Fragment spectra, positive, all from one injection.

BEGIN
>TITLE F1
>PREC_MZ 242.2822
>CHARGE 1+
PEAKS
mz[57.070]=15 (C4H9+ (loss of C12H27N))
mz[71.086]=16 (C5H11+ (loss of C11H25N))
mz[85.104]=4
mz[242.284]=100 (precursor)
END
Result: Ion formula C16H36N+; adduct and structure open. Eluted at 163 s.

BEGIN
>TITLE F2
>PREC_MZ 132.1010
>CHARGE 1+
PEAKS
mz[58.065]=100 (C3H8N+ (loss of C3H6O2))
mz[59.073]=67
mz[60.080]=30 (C3H10N+ (loss of C3H4O2))
mz[64.925]=15
mz[65.038]=4 (C5H5+ (loss of CH9NO2))
mz[73.028]=46 (C3H5O2+ (loss of C3H9N))
mz[77.037]=6
mz[79.058]=3
mz[105.067]=12
mz[132.103]=75 (precursor)
END
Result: Ion formula C6H14NO2+; adduct and structure open. Class: Organonitrogen compounds. Eluted at 129 s.
Chance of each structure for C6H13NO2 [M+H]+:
- Beta-alanine betaine, C[N+](C)(C)CCC(=O)[O-] 0.44
- not listed 0.56

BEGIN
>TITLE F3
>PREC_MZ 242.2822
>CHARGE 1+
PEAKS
mz[57.071]=13 (C4H9+ (loss of C12H27N))
mz[58.074]=1
mz[71.084]=7 (C5H11+ (loss of C11H25N))
mz[72.085]=2
mz[85.100]=6 (C6H13+ (loss of C10H23N))
mz[86.109]=2
mz[242.285]=100 (precursor)
END
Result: Ion formula C16H36N+; adduct and structure open. Class: Organonitrogen compounds. Eluted at 153 s.

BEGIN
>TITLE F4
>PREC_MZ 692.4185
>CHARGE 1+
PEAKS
mz[110.023]=2
mz[340.110]=2
mz[340.178]=3
mz[427.212]=2
mz[434.263]=4
mz[450.246]=2
mz[462.253]=3
mz[480.267]=21
mz[481.270]=4
mz[533.334]=3
mz[561.326]=5
mz[579.336]=56
mz[580.341]=18
mz[581.336]=4
mz[593.350]=3
mz[594.347]=2
mz[630.387]=2
mz[648.413]=2
mz[649.393]=3
mz[674.408]=5 (C33H57N5NaO8+ (loss of H2O))
mz[675.408]=2
mz[692.423]=100 (precursor)
END
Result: Ion C33H59N5NaO9+, likely [M+Na]+ of C33H59N5O9; structure open. Class: Peptidomimetics. Eluted at 144 s.
Chance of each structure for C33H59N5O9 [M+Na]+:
- Stephensiolide I, CCCCCCCCCCCC(=O)NC1C(=O)NC(CO)C(=O)NC(CO)C(=O)NC(C(C)C)C(=O)NC(C(C)CC)C(=O)OC1C 0.41
- not listed 0.59

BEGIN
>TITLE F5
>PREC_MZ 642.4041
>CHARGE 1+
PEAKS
mz[60.044]=13 (C2H6NO+)
mz[72.081]=22 (C4H10N+)
mz[159.113]=23 (C7H15N2O2+)
mz[231.171]=20
mz[232.172]=12
mz[238.179]=21 (C14H24NO2+)
mz[256.127]=47
mz[274.139]=25 (C11H20N3O5+)
mz[318.201]=28 (C14H28N3O5+)
mz[325.212]=26
mz[376.217]=21 (C15H30N5O6+)
mz[387.223]=12 (C17H31N4O6+)
mz[394.230]=46
mz[395.233]=17
mz[405.231]=100 (C17H33N4O7+)
mz[406.239]=13 (C19H36NO8+)
mz[412.243]=28
mz[493.296]=23
mz[511.308]=27 (C25H43N4O7+ (loss of C6H13NO2))
mz[624.390]=22 (C31H54N5O8+ (loss of H2O))
mz[625.400]=22
mz[642.404]=25 (precursor)
END
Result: Ion C31H56N5O9+, likely [M+H]+ of C31H55N5O9; structure open. Eluted at 132 s.
Chance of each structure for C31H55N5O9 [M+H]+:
- Stephensiolide D, CCCCCCCCCC(=O)NC1C(=O)NC(CO)C(=O)NC(CO)C(=O)NC(C(C)C)C(=O)NC(C(C)CC)C(=O)OC1C 0.15
- not listed 0.85

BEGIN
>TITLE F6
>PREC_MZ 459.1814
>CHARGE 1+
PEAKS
mz[183.061]=1 (C7H12NaO4+)
mz[195.063]=4
mz[213.083]=3
mz[269.101]=10
mz[270.090]=3
mz[299.107]=8 (C12H20NaO7+ (loss of C7H12O4))
mz[299.123]=7
mz[301.084]=2
mz[355.133]=21 (C15H24NaO8+ (loss of C4H8O3))
mz[356.137]=2
mz[373.145]=1
mz[459.185]=100 (precursor)
END
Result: Ion C19H32NaO11+, likely [M+Na]+ of C19H32O11; structure open. Eluted at 84 s.
Chance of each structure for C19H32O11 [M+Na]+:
- CC(O)CC(=O)OC(C)CC(=O)OC(C)CC(=O)OC(C)CC(=O)OCC(O)CO 0.39
- not listed 0.61

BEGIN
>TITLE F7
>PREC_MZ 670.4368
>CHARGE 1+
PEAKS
mz[56.049]=12 (C3H6N+)
mz[60.045]=20 (C2H6NO+)
mz[72.081]=100 (C4H10N+)
mz[74.060]=11 (C3H8NO+)
mz[86.098]=36
mz[132.102]=11 (C6H14NO2+)
mz[142.119]=7
mz[143.077]=6
mz[159.112]=31 (C7H15N2O2+)
mz[187.106]=6 (C8H15N2O3+)
mz[231.170]=7 (C11H23N2O3+)
mz[256.127]=17
mz[266.211]=57 (C16H28NO2+)
mz[267.212]=9
mz[284.220]=13 (C16H30NO3+)
mz[307.239]=7
mz[325.247]=32
mz[335.233]=21
mz[353.243]=12
mz[395.278]=9
mz[404.255]=10 (C22H34N3O4+)
mz[422.262]=11
END
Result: Ion C33H60N5O9+, likely [M+H]+ of C33H59N5O9; structure open. Eluted at 144 s.
Chance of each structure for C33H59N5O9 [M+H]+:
- Stephensiolide I, CCCCCCCCCCCC(=O)NC1C(=O)NC(CO)C(=O)NC(CO)C(=O)NC(C(C)C)C(=O)NC(C(C)CC)C(=O)OC1C 0.20
- not listed 0.80

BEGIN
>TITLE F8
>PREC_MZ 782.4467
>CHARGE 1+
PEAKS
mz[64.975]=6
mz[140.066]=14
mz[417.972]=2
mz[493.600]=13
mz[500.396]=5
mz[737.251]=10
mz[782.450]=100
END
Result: No annotation. Eluted at 119 s.

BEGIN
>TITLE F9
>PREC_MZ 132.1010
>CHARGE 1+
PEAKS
mz[58.065]=100 (C3H8N+ (loss of C3H6O2))
mz[59.073]=80
mz[60.080]=28 (C3H10N+ (loss of C3H4O2))
mz[61.083]=3
mz[62.928]=3
mz[68.980]=5
mz[70.953]=4
mz[73.028]=25 (C3H5O2+ (loss of C3H9N))
mz[77.036]=4
mz[79.052]=7
mz[107.047]=17
mz[116.072]=4
mz[119.087]=4
mz[132.101]=99 (precursor)
END
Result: Ion C6H14NO2+, likely [M+H]+ of C6H13NO2; structure open. Eluted at 95 s.
Chance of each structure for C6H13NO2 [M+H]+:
- Beta-alanine betaine, C[N+](C)(C)CCC(=O)[O-] 0.56
- not listed 0.44

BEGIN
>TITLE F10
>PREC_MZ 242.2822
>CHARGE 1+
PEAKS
mz[57.069]=100 (C4H9+ (loss of C12H27N))
mz[58.071]=15
mz[71.086]=58 (C5H11+ (loss of C11H25N))
mz[77.003]=9
mz[85.101]=41 (C6H13+ (loss of C10H23N))
mz[91.052]=10
mz[138.051]=2
mz[158.081]=3
mz[161.071]=3
mz[186.134]=13
mz[189.067]=11
END
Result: Ion formula C16H36N+; adduct and structure open. Class: Organonitrogen compounds. Eluted at 158 s.

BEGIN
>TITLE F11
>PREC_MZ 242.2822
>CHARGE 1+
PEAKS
mz[55.054]=5 (C4H7+ (loss of C12H29N))
mz[57.070]=100 (C4H9+ (loss of C12H27N))
mz[58.077]=7
mz[69.069]=2
mz[71.086]=70 (C5H11+ (loss of C11H25N))
mz[72.088]=7
mz[83.087]=4
mz[85.102]=32 (C6H13+ (loss of C10H23N))
mz[181.095]=4
mz[242.285]=5 (precursor)
END
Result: Ion formula C16H36N+; adduct and structure open. Class: Organonitrogen compounds. Eluted at 153 s.

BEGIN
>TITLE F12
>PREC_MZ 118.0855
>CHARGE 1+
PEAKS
mz[58.065]=11 (C3H8N+ (loss of C2H4O2))
mz[59.072]=18
mz[60.074]=2
mz[62.929]=1
mz[64.926]=1
mz[76.935]=1
mz[79.056]=2
mz[86.974]=2
mz[89.943]=1
mz[90.900]=2
mz[90.935]=1
mz[91.929]=2
mz[93.047]=1
mz[94.041]=1
mz[102.052]=1
mz[102.950]=1
mz[103.057]=1
mz[118.086]=100 (precursor)
END
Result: Ion formula C5H12NO2+; adduct and structure open. Class: Carboxylic acids and derivatives. Eluted at 80 s.

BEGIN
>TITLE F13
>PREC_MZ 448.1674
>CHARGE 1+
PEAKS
mz[137.021]=3
mz[194.079]=5 (C10H12NO3+)
mz[195.081]=2
mz[210.074]=8 (C10H12NO4+)
mz[211.108]=100 (C10H15N2O3+)
mz[212.110]=20
mz[220.058]=4
mz[238.077]=12
mz[312.151]=6
mz[430.153]=2
mz[448.168]=22 (precursor)
END
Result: Ion C21H26N3O8+, likely [M+H]+ of C21H25N3O8; structure open. Eluted at 78 s.
Chance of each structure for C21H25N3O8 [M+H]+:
- Serratiochelin B, CC(O)C(NC(=O)c1cccc(O)c1O)C(=O)NCCCNC(=O)c1cccc(O)c1O 0.39
- Serratiochelin C, CC(OC(=O)c1cccc(O)c1O)C(N)C(=O)NCCCNC(=O)c1cccc(O)c1O 0.27
- not listed 0.34

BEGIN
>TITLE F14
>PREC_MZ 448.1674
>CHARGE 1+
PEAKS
mz[74.059]=28 (C3H8NO+)
mz[75.091]=12 (C3H11N2+)
mz[120.082]=9 (C8H10N+)
mz[132.117]=3
mz[137.023]=15 (C7H5O3+)
mz[194.050]=4
mz[194.081]=100 (C10H12NO3+)
mz[195.089]=4
mz[210.076]=20 (C10H12NO4+)
mz[211.077]=6
mz[211.106]=95 (C10H15N2O3+)
mz[212.113]=29 (C7H18NO6+)
mz[220.053]=5
mz[221.130]=7
mz[232.119]=3
mz[238.073]=25
mz[239.074]=5
mz[295.155]=5
mz[309.111]=6 (C19H17O4+ (loss of C2H9N3O4))
mz[312.153]=18 (C14H22N3O5+ (loss of C7H4O3))
mz[313.151]=12
mz[314.085]=10 (C13H16NO8+ (loss of C8H10N2))
END
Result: Ion C21H26N3O8+, likely [M+H]+ of C21H25N3O8; structure open. Eluted at 78 s.
Chance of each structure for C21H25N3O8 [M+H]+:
- Serratiochelin B, CC(O)C(NC(=O)c1cccc(O)c1O)C(=O)NCCCNC(=O)c1cccc(O)c1O 0.39
- Serratiochelin C, CC(OC(=O)c1cccc(O)c1O)C(N)C(=O)NCCCNC(=O)c1cccc(O)c1O 0.27
- not listed 0.34

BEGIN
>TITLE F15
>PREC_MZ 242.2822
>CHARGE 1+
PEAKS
mz[55.056]=7
mz[57.071]=100 (C4H9+ (loss of C12H27N))
mz[71.086]=31 (C5H11+ (loss of C11H25N))
mz[85.101]=16 (C6H13+ (loss of C10H23N))
mz[93.068]=6
mz[189.064]=5
mz[201.134]=2
mz[242.280]=11
END
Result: Ion formula C16H36N+; adduct and structure open. Class: Organonitrogen compounds. Eluted at 163 s.

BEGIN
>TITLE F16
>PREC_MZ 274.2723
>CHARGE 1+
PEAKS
mz[57.070]=100 (C4H9+)
mz[58.069]=8
mz[67.053]=5 (C5H7+)
mz[70.066]=93 (C4H8N+)
mz[70.956]=8
mz[71.084]=11 (C5H11+)
mz[79.053]=3
mz[88.075]=9 (C4H10NO+ (loss of C12H26O))
mz[95.048]=9
mz[106.084]=4
mz[204.069]=3
END
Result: Ion formula C16H36NO2+; adduct and structure open. Eluted at 117 s.
Chance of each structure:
- Lauryldiethanolamine, CCCCCCCCCCCCN(CCO)CCO as [M+H]+ 0.33
- 2-[2-ethyldecyl(2-hydroxyethyl)amino]ethanol, CCCCCCCCC(CC)CN(CCO)CCO as [M+H]+ 0.05
- Palmitic acid, CCCCCCCCCCCCCCCC(=O)O as [M+NH4]+ 0.04
- not listed 0.58

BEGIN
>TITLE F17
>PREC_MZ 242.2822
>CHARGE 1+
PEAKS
mz[57.069]=22 (C4H9+ (loss of C12H27N))
mz[71.086]=17 (C5H11+ (loss of C11H25N))
mz[85.097]=3
mz[88.076]=2
mz[242.285]=100 (precursor)
END
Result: Ion formula C16H36N+; adduct and structure open. Class: Organonitrogen compounds. Eluted at 157 s.

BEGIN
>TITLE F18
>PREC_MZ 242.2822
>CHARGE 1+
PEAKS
mz[55.055]=6 (C4H7+ (loss of C12H29N))
mz[57.070]=100 (C4H9+ (loss of C12H27N))
mz[64.024]=5
mz[83.049]=16
mz[91.054]=10
mz[155.081]=25
END
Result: Ion formula C16H36N+; adduct and structure open. Class: Organonitrogen compounds. Eluted at 131 s.

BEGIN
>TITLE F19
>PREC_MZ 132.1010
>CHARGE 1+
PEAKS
mz[58.065]=100 (C3H8N+ (loss of C3H6O2))
mz[59.072]=55
mz[60.080]=7 (C3H10N+ (loss of C3H4O2))
mz[62.928]=4
mz[69.032]=3
mz[73.028]=23 (C3H5O2+ (loss of C3H9N))
mz[74.062]=5
mz[77.037]=4
mz[79.942]=3
mz[107.048]=16
mz[132.102]=74 (precursor)
END
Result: Ion C6H14NO2+, likely [M+H]+ of C6H13NO2; structure open. Eluted at 110 s.
Chance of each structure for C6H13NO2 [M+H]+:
- Beta-alanine betaine, C[N+](C)(C)CCC(=O)[O-] 0.56
- not listed 0.44

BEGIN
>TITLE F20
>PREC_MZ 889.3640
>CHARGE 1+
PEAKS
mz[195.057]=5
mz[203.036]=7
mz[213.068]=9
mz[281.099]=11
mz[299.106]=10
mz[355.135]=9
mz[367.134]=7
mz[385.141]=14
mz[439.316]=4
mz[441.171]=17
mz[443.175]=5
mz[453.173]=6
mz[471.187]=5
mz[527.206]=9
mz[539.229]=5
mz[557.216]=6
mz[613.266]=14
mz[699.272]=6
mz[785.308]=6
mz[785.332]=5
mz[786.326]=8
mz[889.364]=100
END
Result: Not annotated. Eluted at 120 s.

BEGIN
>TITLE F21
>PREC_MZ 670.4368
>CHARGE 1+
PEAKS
mz[72.080]=13 (C4H10N+)
mz[187.106]=34 (C8H15N2O3+)
mz[231.171]=36 (C11H23N2O3+)
mz[256.128]=29 (C11H18N3O4+)
mz[266.210]=28 (C16H28NO2+)
mz[274.135]=26
mz[300.187]=15 (C9H26N5O6+)
mz[318.204]=14
mz[353.244]=24
mz[387.217]=18
mz[404.247]=23 (C17H34N5O6+)
mz[405.236]=100
mz[406.239]=21
mz[422.263]=58
mz[440.275]=15 (C22H38N3O6+)
mz[443.249]=12 (C20H35N4O7+)
mz[521.336]=27
mz[522.339]=12
mz[539.346]=26
mz[652.423]=24 (C33H58N5O8+ (loss of H2O))
mz[653.424]=12
mz[670.442]=22 (precursor)
END
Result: Ion C33H60N5O9+, likely [M+H]+ of C33H59N5O9; structure open. Eluted at 144 s.
Chance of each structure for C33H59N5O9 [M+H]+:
- Stephensiolide I, CCCCCCCCCCCC(=O)NC1C(=O)NC(CO)C(=O)NC(CO)C(=O)NC(C(C)C)C(=O)NC(C(C)CC)C(=O)OC1C 0.31
- not listed 0.69

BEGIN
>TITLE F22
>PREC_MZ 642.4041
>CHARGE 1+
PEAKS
mz[72.081]=7 (C4H10N+)
mz[175.070]=4 (C6H11N2O4+)
mz[187.108]=6 (C8H15N2O3+)
mz[210.180]=3
mz[231.170]=4 (C11H23N2O3+)
mz[274.134]=5
mz[300.191]=7 (C14H26N3O4+)
mz[318.207]=8 (C19H28NO3+)
mz[319.198]=6
mz[325.208]=7
mz[376.220]=3
mz[394.235]=7 (C20H32N3O5+)
mz[395.232]=5
mz[405.235]=39
mz[406.238]=15
mz[412.244]=4 (C20H34N3O6+)
mz[493.302]=8
mz[511.314]=28
mz[512.312]=9 (C29H42N3O5+ (loss of C2H14N2O4))
mz[624.393]=28 (C31H54N5O8+ (loss of H2O))
mz[625.399]=10
mz[642.409]=100 (precursor)
END
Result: Ion C31H56N5O9+, likely [M+H]+ of C31H55N5O9; structure open. Eluted at 132 s.
Chance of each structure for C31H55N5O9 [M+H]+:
- Stephensiolide D, CCCCCCCCCC(=O)NC1C(=O)NC(CO)C(=O)NC(CO)C(=O)NC(C(C)C)C(=O)NC(C(C)CC)C(=O)OC1C 0.49
- not listed 0.51

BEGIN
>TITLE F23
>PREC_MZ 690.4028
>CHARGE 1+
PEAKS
mz[340.181]=3
mz[391.219]=2
mz[427.221]=2
mz[432.242]=3
mz[460.242]=3
mz[478.252]=21
mz[479.251]=5 (C23H35N4O7+)
mz[531.313]=5
mz[532.318]=2
mz[533.300]=2
mz[559.305]=4 (C27H44N4NaO7+ (loss of C6H13NO2))
mz[560.310]=3
mz[577.322]=49
mz[578.323]=19
mz[579.327]=4
mz[591.332]=4
mz[628.372]=3
mz[646.379]=2
mz[647.379]=2
mz[672.397]=4 (C33H55N5NaO8+ (loss of H2O))
mz[673.400]=3
mz[690.409]=100 (precursor)
END
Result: Ion C33H57N5NaO9+, likely [M+Na]+ of C33H57N5O9; structure open. Class: Peptidomimetics. Eluted at 138 s.
Chance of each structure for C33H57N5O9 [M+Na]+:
- Stephensiolide F, CCCCCCC=CCCCC(=O)NC1C(=O)NC(CO)C(=O)NC(CO)C(=O)NC(C(C)C)C(=O)NC(C(C)CC)C(=O)OC1C 0.29
- not listed 0.71

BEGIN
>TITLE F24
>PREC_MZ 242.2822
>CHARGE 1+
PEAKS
mz[57.070]=100 (C4H9+ (loss of C12H27N))
mz[58.074]=8
mz[71.085]=48 (C5H11+ (loss of C11H25N))
mz[84.083]=9
mz[85.103]=11
mz[103.054]=5
mz[138.049]=5
mz[184.079]=5
mz[242.285]=10 (precursor)
END
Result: Ion formula C16H36N+; adduct and structure open. Class: Organonitrogen compounds. Eluted at 154 s.

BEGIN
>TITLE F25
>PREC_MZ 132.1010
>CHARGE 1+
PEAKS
mz[58.066]=100 (C3H8N+ (loss of C3H6O2))
mz[59.074]=35
mz[60.081]=31 (C3H10N+ (loss of C3H4O2))
mz[62.933]=2
mz[64.926]=5
mz[69.009]=5
mz[70.064]=13 (C4H8N+ (loss of C2H6O2))
mz[73.028]=86 (C3H5O2+ (loss of C3H9N))
mz[74.056]=6
mz[77.037]=9
mz[79.056]=10
mz[93.071]=7
mz[107.050]=5
mz[132.102]=86 (precursor)
END
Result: Ion formula C6H14NO2+; adduct and structure open. Class: Organonitrogen compounds. Eluted at 136 s.
Chance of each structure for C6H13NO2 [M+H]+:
- Beta-alanine betaine, C[N+](C)(C)CCC(=O)[O-] 0.44
- not listed 0.56

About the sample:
Sample origin: Antarctic bacteria
MS platform: Agilent QTOF
Sample: treatment: untreated control; medium: CGA
Study: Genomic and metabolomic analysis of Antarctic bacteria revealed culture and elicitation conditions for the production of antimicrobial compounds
Tags: Metabolome, Antarctic, Bacteria
